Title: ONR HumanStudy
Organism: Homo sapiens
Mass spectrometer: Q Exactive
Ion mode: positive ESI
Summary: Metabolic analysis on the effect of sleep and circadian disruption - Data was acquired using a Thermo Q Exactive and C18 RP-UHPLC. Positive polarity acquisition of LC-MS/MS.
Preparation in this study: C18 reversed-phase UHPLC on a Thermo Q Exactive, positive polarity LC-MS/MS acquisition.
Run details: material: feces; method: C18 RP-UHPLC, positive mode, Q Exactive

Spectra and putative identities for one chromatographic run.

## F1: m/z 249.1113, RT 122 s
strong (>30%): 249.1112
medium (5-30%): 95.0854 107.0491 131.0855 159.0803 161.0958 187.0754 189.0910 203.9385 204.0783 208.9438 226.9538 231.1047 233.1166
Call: Composition C14H17O4+; not identified further. (p = 0.99).
Fragment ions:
- 95.0854 C7H11+
- 107.0491 C7H7O+
- 131.0855 C10H11+
- 159.0803 C11H11O+
- 161.0958 C11H13O+
- 187.0754 C12H11O2+
- 189.0910 C12H13O2+
- 204.0783 C12H12O3+•
- 249.1112 C14H17O4+ (precursor)

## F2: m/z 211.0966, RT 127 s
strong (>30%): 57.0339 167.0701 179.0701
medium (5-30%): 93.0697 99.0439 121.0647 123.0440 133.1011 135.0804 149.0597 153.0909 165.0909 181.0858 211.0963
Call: Composition C11H15O4+; not identified further. (p = 1.00).
Fragment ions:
- 57.0339 C3H5O+
- 93.0697 C7H9+
- 99.0439 C5H7O2+
- 121.0647 C8H9O+
- 123.0440 C7H7O2+
- 149.0597 C9H9O2+
- 165.0909 C10H13O2+
- 167.0701 C9H11O3+
- 179.0701 C10H11O3+
- 181.0858 C10H13O3+
- 211.0963 C11H15O4+ (precursor)

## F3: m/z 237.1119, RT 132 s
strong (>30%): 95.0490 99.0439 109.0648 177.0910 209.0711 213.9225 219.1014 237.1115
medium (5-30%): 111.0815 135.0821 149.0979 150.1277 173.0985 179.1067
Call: Composition C13H17O4+; not identified further. (p = 0.99).
Candidates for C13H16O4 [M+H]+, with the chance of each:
- CC12CCC(=O)C(CCC(=O)O)=C1CCC2=O (0.14)
- CC1(C)CC(=O)C2=C(C1)OC1(C)OC(=O)CC21 (0.05)
- not listed (0.81)
Fragment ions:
- 95.0490 C6H7O+
- 99.0439 C5H7O2+
- 109.0648 C7H9O+
- 111.0815 C7H11O+
- 177.0910 C11H13O2+
- 179.1067 C11H15O2+
- 219.1014 C13H15O3+
- 237.1115 C13H17O4+ (precursor)

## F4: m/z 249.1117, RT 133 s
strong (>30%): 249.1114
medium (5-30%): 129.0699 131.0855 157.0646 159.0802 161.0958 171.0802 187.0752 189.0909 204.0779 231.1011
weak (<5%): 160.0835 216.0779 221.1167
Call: Composition C14H17O4+; not identified further. (p = 1.00).
Fragment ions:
- 129.0699 C10H9+
- 131.0855 C10H11+
- 157.0646 C11H9O+
- 159.0802 C11H11O+
- 161.0958 C11H13O+
- 171.0802 C12H11O+
- 187.0752 C12H11O2+
- 189.0909 C12H13O2+
- 204.0779 C12H12O3+•
- 216.0779 C13H12O3+•
- 221.1167 C13H17O3+
- 231.1011 C14H15O3+
- 249.1114 C14H17O4+ (precursor)

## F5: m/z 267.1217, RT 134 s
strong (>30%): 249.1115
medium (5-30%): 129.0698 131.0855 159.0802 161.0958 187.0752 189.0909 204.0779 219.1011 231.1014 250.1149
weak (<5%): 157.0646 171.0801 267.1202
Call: C14H19O5+; most likely C14H18O5 as [M+H]+. No structure assigned. (p = 0.95).
Fragment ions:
- 129.0698 C10H9+
- 131.0855 C10H11+
- 157.0646 C11H9O+
- 159.0802 C11H11O+
- 161.0958 C11H13O+
- 187.0752 C12H11O2+
- 189.0909 C12H13O2+
- 219.1011 C13H15O3+
- 231.1014 C14H15O3+
- 249.1115 C14H17O4+
- 267.1202 C14H19O5+ (precursor)

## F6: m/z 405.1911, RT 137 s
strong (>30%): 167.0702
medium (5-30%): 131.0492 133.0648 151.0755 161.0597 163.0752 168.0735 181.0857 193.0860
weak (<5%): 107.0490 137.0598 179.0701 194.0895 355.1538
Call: Composition C22H29O7+; not identified further. (p = 1.00).
Fragment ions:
- 107.0490 C7H7O+
- 131.0492 C9H7O+
- 133.0648 C9H9O+
- 137.0598 C8H9O2+
- 151.0755 C9H11O2+
- 161.0597 C10H9O2+
- 163.0752 C10H11O2+
- 167.0702 C9H11O3+
- 179.0701 C10H11O3+
- 181.0857 C10H13O3+
- 193.0860 C11H13O3+

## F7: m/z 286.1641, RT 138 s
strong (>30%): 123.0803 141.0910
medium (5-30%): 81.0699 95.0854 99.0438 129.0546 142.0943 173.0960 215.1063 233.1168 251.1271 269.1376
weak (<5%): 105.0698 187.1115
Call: C14H24NO5+; most likely C14H20O5 as [M+NH4]+. No structure assigned. (p = 0.99).
Candidates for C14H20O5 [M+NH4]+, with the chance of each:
- CC1(C2CCC(C3(C)CCC(=O)O3)O2)CCC(=O)O1 (0.10)
- not listed (0.90)
Fragment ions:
- 81.0699 C6H9+
- 95.0854 C7H11+
- 99.0438 C5H7O2+
- 105.0698 C8H9+
- 129.0546 C6H9O3+
- 141.0910 C8H13O2+
- 173.0960 C12H13O+
- 215.1063 C14H15O2+
- 233.1168 C14H17O3+
- 251.1271 C14H19O4+
- 269.1376 C14H21O5+

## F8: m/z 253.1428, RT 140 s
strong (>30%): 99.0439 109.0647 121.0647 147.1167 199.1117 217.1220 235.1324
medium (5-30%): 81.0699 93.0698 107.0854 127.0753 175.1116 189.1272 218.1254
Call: Composition C14H21O4+; not identified further. (p = 1.00).
Fragment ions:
- 81.0699 C6H9+
- 93.0698 C7H9+
- 99.0439 C5H7O2+
- 107.0854 C8H11+
- 109.0647 C7H9O+
- 121.0647 C8H9O+
- 127.0753 C7H11O2+
- 147.1167 C11H15+
- 175.1116 C12H15O+
- 189.1272 C13H17O+
- 199.1117 C14H15O+
- 217.1220 C14H17O2+
- 235.1324 C14H19O3+

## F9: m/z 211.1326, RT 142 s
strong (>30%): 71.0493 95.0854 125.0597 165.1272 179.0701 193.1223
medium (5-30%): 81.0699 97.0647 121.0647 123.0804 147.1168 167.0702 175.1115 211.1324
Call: Composition C12H19O3+; not identified further. (p = 1.00).
Fragment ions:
- 71.0493 C4H7O+
- 81.0699 C6H9+
- 95.0854 C7H11+
- 97.0647 C6H9O+
- 121.0647 C8H9O+
- 125.0597 C7H9O2+
- 147.1168 C11H15+
- 165.1272 C11H17O+
- 167.0702 C9H11O3+
- 175.1115 C12H15O+
- 193.1223 C12H17O2+
- 211.1324 C12H19O3+ (precursor)

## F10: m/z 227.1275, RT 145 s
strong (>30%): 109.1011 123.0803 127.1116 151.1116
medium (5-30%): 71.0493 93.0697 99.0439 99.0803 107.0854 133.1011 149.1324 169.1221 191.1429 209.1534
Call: Composition C12H19O4+; not identified further. May be an in-source fragment. (p = 0.99).
Fragment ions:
- 71.0493 C4H7O+
- 93.0697 C7H9+
- 99.0439 C5H7O2+
- 99.0803 C6H11O+
- 107.0854 C8H11+
- 109.1011 C8H13+
- 127.1116 C8H15O+
- 149.1324 C11H17+
- 151.1116 C10H15O+
- 169.1221 C10H17O2+

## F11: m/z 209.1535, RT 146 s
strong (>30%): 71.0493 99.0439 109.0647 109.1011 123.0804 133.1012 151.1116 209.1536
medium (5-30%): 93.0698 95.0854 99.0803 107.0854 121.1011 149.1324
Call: Composition C13H21O2+; not identified further. (p = 1.00).
Fragment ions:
- 71.0493 C4H7O+
- 93.0698 C7H9+
- 95.0854 C7H11+
- 99.0439 C5H7O2+
- 99.0803 C6H11O+
- 107.0854 C8H11+
- 109.0647 C7H9O+
- 109.1011 C8H13+
- 149.1324 C11H17+
- 151.1116 C10H15O+
- 209.1536 C13H21O2+ (precursor)

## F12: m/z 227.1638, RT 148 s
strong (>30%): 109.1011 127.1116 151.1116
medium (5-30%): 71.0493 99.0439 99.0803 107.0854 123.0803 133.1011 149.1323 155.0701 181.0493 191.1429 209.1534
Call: Composition C13H23O3+; not identified further. (p = 1.00).
Fragment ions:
- 71.0493 C4H7O+
- 99.0439 C5H7O2+
- 99.0803 C6H11O+
- 107.0854 C8H11+
- 109.1011 C8H13+
- 127.1116 C8H15O+
- 149.1323 C11H17+
- 151.1116 C10H15O+
- 155.0701 C8H11O3+
- 191.1429 C13H19O+
- 209.1534 C13H21O2+

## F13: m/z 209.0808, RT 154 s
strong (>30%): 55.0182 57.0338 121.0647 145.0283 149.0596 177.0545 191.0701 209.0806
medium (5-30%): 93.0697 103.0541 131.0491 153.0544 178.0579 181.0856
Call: Level 3: C11H12O4 | [M+H]+ | Sinapaldehyde or isomer | COc1cc(C=CC=O)cc(OC)c1O.
Fragment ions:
- 55.0182 C3H3O+
- 93.0697 C7H9+
- 103.0541 C8H7+
- 121.0647 C8H9O+
- 131.0491 C9H7O+
- 145.0283 C9H5O2+
- 149.0596 C9H9O2+
- 153.0544 C8H9O3+
- 177.0545 C10H9O3+
- 191.0701 C11H11O3+
- 209.0806 C11H13O4+ (precursor)

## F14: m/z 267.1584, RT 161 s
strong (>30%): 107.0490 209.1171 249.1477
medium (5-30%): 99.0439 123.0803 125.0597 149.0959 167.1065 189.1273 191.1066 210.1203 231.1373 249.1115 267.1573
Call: Composition C15H23O4+; not identified further. (p = 1.00).
Fragment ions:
- 99.0439 C5H7O2+
- 107.0490 C7H7O+
- 125.0597 C7H9O2+
- 167.1065 C10H15O2+
- 189.1273 C13H17O+
- 191.1066 C12H15O2+
- 209.1171 C12H17O3+
- 231.1373 C15H19O2+
- 249.1477 C15H21O3+
- 267.1573 C15H23O4+ (precursor)

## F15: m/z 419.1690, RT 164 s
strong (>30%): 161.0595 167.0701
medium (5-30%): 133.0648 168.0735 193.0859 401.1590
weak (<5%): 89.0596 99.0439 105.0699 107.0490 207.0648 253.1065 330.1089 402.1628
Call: C22H27O8+; most likely C22H26O8 as [M+H]+. No structure assigned. (p = 0.95).
Candidates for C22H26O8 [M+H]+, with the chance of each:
- 3,4-bis[(4-hydroxy-3,5-dimethoxyphenyl)methyl]oxolan-2-one, COc1cc(CC2COC(=O)C2Cc2cc(OC)c(O)c(OC)c2)cc(OC)c1O (in silico) (0.11)
- not listed (0.89)
Fragment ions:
- 89.0596 C4H9O2+
- 99.0439 C5H7O2+
- 105.0699 C8H9+
- 107.0490 C7H7O+
- 133.0648 C9H9O+
- 161.0595 C10H9O2+
- 167.0701 C9H11O3+
- 193.0859 C11H13O3+
- 207.0648 C11H11O4+
- 253.1065 C13H17O5+
- 401.1590 C22H25O7+

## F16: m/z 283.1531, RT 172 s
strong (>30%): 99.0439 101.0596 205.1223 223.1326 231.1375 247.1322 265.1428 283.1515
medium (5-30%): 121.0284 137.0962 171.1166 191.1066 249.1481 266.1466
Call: Ion formula probably C15H23O5+. (p = 0.90).
Fragment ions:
- 99.0439 C5H7O2+
- 101.0596 C5H9O2+
- 121.0284 C7H5O2+
- 137.0962 C9H13O+
- 171.1166 C13H15+
- 191.1066 C12H15O2+
- 205.1223 C13H17O2+
- 223.1326 C13H19O3+
- 247.1322 C15H19O3+
- 265.1428 C15H21O4+
- 283.1515 C15H23O5+ (precursor)

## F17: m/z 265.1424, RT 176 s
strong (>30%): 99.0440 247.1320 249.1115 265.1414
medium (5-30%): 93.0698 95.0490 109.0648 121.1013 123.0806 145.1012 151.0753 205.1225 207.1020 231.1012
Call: Composition C15H21O4+; not identified further. (p = 0.99).
Fragment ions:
- 93.0698 C7H9+
- 95.0490 C6H7O+
- 99.0440 C5H7O2+
- 109.0648 C7H9O+
- 145.1012 C11H13+
- 151.0753 C9H11O2+
- 205.1225 C13H17O2+
- 207.1020 C12H15O3+
- 231.1012 C14H15O3+
- 247.1320 C15H19O3+
- 249.1115 C14H17O4+
- 265.1414 C15H21O4+ (precursor)

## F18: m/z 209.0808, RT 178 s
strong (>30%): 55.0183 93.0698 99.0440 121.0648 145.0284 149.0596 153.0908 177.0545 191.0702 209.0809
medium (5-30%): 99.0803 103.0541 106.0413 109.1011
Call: Composition C11H13O4+; not identified further. (p = 1.00).
Fragment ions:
- 55.0183 C3H3O+
- 93.0698 C7H9+
- 99.0440 C5H7O2+
- 103.0541 C8H7+
- 106.0413 C7H6O+•
- 109.1011 C8H13+
- 121.0648 C8H9O+
- 145.0284 C9H5O2+
- 149.0596 C9H9O2+
- 177.0545 C10H9O3+
- 191.0702 C11H11O3+
- 209.0809 C11H13O4+ (precursor)

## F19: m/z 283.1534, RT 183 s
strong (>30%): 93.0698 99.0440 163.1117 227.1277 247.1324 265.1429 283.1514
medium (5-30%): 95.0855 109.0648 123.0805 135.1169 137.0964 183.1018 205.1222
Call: Composition C15H23O5+; not identified further. (p = 1.00).
Fragment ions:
- 93.0698 C7H9+
- 95.0855 C7H11+
- 99.0440 C5H7O2+
- 109.0648 C7H9O+
- 135.1169 C10H15+
- 137.0964 C9H13O+
- 163.1117 C11H15O+
- 183.1018 C10H15O3+
- 205.1222 C13H17O2+
- 227.1277 C12H19O4+
- 247.1324 C15H19O3+
- 265.1429 C15H21O4+
- 283.1514 C15H23O5+ (precursor)

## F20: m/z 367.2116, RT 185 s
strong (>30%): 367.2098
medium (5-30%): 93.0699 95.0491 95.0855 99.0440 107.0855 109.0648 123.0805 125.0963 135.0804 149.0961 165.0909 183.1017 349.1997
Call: Composition C20H31O6+; not identified further. (p = 0.97).
Fragment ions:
- 93.0699 C7H9+
- 95.0491 C6H7O+
- 95.0855 C7H11+
- 99.0440 C5H7O2+
- 107.0855 C8H11+
- 109.0648 C7H9O+
- 165.0909 C10H13O2+
- 183.1017 C10H15O3+
- 349.1997 C20H29O5+
- 367.2098 C20H31O6+ (precursor)

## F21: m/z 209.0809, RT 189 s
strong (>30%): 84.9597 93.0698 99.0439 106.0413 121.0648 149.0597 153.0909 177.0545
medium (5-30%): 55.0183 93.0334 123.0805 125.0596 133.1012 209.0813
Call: Composition C11H13O4+; not identified further. (p = 1.00).
Fragment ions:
- 55.0183 C3H3O+
- 93.0334 C6H5O+
- 93.0698 C7H9+
- 99.0439 C5H7O2+
- 106.0413 C7H6O+•
- 121.0648 C8H9O+
- 125.0596 C7H9O2+
- 149.0597 C9H9O2+
- 177.0545 C10H9O3+
- 209.0813 C11H13O4+ (precursor)

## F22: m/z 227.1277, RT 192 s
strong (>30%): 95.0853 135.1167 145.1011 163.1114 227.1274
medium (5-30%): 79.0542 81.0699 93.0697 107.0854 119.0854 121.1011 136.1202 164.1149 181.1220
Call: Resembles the [M+H]+ spectrum of Dodecanedioic acid (O=C(O)CCCCCCCCCCC(=O)O, m/z 231.1591); the precursor differs by -H4. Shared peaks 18, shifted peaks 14. Ion C12H19O4+, neutral C12H18O4. The formula is firmer than the structure.
Fragment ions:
- 79.0542 C6H7+
- 81.0699 C6H9+
- 93.0697 C7H9+
- 95.0853 C7H11+
- 107.0854 C8H11+
- 119.0854 C9H11+
- 135.1167 C10H15+
- 145.1011 C11H13+
- 163.1114 C11H15O+
- 181.1220 C11H17O2+
- 227.1274 C12H19O4+ (precursor)

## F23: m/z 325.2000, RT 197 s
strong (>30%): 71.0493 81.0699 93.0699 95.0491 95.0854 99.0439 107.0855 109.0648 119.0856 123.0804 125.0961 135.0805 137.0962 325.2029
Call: Composition C18H29O5+; not identified further. (p = 0.92).
Fragment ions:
- 71.0493 C4H7O+
- 81.0699 C6H9+
- 93.0699 C7H9+
- 95.0491 C6H7O+
- 95.0854 C7H11+
- 99.0439 C5H7O2+
- 107.0855 C8H11+
- 109.0648 C7H9O+
- 119.0856 C9H11+
- 137.0962 C9H13O+
- 325.2029 C18H29O5+ (precursor)

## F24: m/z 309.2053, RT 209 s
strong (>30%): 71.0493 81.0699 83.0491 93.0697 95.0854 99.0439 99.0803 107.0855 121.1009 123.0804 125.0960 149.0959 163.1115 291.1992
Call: Composition C18H29O4+; not identified further. (p = 1.00).
Fragment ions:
- 71.0493 C4H7O+
- 81.0699 C6H9+
- 83.0491 C5H7O+
- 93.0697 C7H9+
- 95.0854 C7H11+
- 99.0439 C5H7O2+
- 99.0803 C6H11O+
- 107.0855 C8H11+
- 163.1115 C11H15O+

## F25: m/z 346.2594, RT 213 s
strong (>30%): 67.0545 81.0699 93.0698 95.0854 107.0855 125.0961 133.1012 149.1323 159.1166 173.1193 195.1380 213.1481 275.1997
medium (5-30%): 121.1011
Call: Composition C18H36NO5+; not identified further. (p = 1.00).
Fragment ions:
- 67.0545 C5H7+
- 81.0699 C6H9+
- 93.0698 C7H9+
- 95.0854 C7H11+
- 107.0855 C8H11+
- 149.1323 C11H17+
- 159.1166 C12H15+
- 173.1193 C12H15N+•
- 213.1481 C12H21O3+
- 275.1997 C18H27O2+

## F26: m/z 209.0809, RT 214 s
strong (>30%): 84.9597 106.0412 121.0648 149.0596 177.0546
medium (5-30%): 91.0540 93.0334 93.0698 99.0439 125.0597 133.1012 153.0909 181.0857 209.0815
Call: Composition C11H13O4+; not identified further. (p = 1.00).
Fragment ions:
- 91.0540 C7H7+
- 93.0334 C6H5O+
- 93.0698 C7H9+
- 99.0439 C5H7O2+
- 106.0412 C7H6O+•
- 121.0648 C8H9O+
- 125.0597 C7H9O2+
- 149.0596 C9H9O2+
- 177.0546 C10H9O3+
- 181.0857 C10H13O3+
- 209.0815 C11H13O4+ (precursor)

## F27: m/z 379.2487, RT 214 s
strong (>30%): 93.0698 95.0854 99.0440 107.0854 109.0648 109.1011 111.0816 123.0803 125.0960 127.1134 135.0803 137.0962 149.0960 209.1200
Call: C22H35O5+; most likely C22H34O5 as [M+H]+. No structure assigned. (p = 0.76).
Fragment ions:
- 93.0698 C7H9+
- 95.0854 C7H11+
- 99.0440 C5H7O2+
- 107.0854 C8H11+
- 109.0648 C7H9O+
- 109.1011 C8H13+
- 111.0816 C7H11O+
- 137.0962 C9H13O+

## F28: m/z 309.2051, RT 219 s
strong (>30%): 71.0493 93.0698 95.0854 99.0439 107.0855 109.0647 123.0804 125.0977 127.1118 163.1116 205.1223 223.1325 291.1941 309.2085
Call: Composition C18H29O4+; not identified further. (p = 0.99).
Fragment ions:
- 71.0493 C4H7O+
- 93.0698 C7H9+
- 95.0854 C7H11+
- 99.0439 C5H7O2+
- 107.0855 C8H11+
- 109.0647 C7H9O+
- 127.1118 C8H15O+
- 163.1116 C11H15O+
- 205.1223 C13H17O2+
- 223.1325 C13H19O3+
- 291.1941 C18H27O3+
- 309.2085 C18H29O4+ (precursor)

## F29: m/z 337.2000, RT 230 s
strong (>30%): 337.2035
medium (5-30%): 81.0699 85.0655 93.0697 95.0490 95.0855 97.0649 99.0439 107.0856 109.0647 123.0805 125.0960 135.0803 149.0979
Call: Formula only (level 4): ion C19H29O5+; adduct uncertain.
Fragment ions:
- 81.0699 C6H9+
- 85.0655 C5H9O+
- 93.0697 C7H9+
- 95.0490 C6H7O+
- 95.0855 C7H11+
- 97.0649 C6H9O+
- 99.0439 C5H7O2+
- 107.0856 C8H11+
- 109.0647 C7H9O+
- 337.2035 C19H29O5+ (precursor)

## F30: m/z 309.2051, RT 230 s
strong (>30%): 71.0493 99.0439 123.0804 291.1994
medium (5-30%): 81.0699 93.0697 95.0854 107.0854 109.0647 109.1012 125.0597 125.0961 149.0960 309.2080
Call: Composition C18H29O4+; not identified further. (p = 0.99).
Fragment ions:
- 71.0493 C4H7O+
- 81.0699 C6H9+
- 93.0697 C7H9+
- 95.0854 C7H11+
- 99.0439 C5H7O2+
- 107.0854 C8H11+
- 109.0647 C7H9O+
- 109.1012 C8H13+
- 125.0597 C7H9O2+
- 309.2080 C18H29O4+ (precursor)

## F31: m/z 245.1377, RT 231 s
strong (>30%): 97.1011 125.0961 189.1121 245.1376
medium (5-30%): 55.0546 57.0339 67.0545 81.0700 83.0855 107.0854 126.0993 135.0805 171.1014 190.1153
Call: Composition C12H21O5+; not identified further. (p = 1.00).
Fragment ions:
- 55.0546 C4H7+
- 57.0339 C3H5O+
- 67.0545 C5H7+
- 81.0700 C6H9+
- 83.0855 C6H11+
- 97.1011 C7H13+
- 107.0854 C8H11+
- 171.1014 C9H15O3+
- 189.1121 C9H17O4+
- 245.1376 C12H21O5+ (precursor)

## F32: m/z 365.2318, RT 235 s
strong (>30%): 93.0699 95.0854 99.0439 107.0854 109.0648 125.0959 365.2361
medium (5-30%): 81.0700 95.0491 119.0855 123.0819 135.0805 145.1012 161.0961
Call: No confident match or formula.

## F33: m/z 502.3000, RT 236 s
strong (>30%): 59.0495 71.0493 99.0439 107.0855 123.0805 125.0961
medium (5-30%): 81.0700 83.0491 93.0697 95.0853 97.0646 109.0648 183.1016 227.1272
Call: Composition C25H44NO9+; not identified further. This ion alone may not settle the call. (p = 0.96).
Fragment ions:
- 59.0495 C3H7O+
- 71.0493 C4H7O+
- 81.0700 C6H9+
- 83.0491 C5H7O+
- 93.0697 C7H9+
- 95.0853 C7H11+
- 97.0646 C6H9O+
- 99.0439 C5H7O2+
- 107.0855 C8H11+
- 109.0648 C7H9O+
- 183.1016 C10H15O3+
- 227.1272 C12H19O4+
